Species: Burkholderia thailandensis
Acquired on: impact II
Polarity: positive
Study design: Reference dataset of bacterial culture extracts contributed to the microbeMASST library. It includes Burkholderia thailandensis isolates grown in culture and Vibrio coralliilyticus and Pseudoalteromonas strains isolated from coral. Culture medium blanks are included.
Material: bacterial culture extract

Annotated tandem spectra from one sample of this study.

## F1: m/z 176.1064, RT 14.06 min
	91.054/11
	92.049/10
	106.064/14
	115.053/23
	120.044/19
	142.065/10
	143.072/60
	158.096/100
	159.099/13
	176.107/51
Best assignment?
The ion is C11H14NO+. Estimated probability 1.00.
Peak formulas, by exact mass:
176.107 = precursor
158.096 = C11H12N+ (H2O lost)
143.072 = C10H9N+•
142.065 = C10H8N+ (CH6O lost)
120.044 = C7H6NO+ (C4H8 lost)
115.053 = C9H7+ (C2H7NO lost)
106.064 = C7H8N+ (C4H6O lost)
92.049 = C6H6N+ (C5H8O lost)
91.054 = C7H7+ (C4H7NO lost)

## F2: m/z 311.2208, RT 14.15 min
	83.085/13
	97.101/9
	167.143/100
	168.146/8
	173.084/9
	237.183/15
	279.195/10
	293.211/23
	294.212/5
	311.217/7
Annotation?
The ion is C18H31O4+. Estimated probability 0.96.
Peak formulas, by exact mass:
311.217 = precursor
293.211 = C18H29O3+ (H2O lost)
279.195 = C17H27O3+ (CH4O lost)
237.183 = C15H25O2+ (C3H6O2 lost)
167.143 = C11H19O+
97.101 = C7H13+
83.085 = C6H11+

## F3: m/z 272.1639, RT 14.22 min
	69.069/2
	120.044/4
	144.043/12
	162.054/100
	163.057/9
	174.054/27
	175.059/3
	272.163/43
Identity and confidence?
Likely formula C17H21NO2 ([M+H]+, ion C17H22NO2+). Estimated probability 0.75.
Peak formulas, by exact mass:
272.163 = precursor
174.054 = C10H8NO2+ (C7H14 lost)
162.054 = C9H8NO2+
144.043 = C9H6NO+
120.044 = C7H6NO+
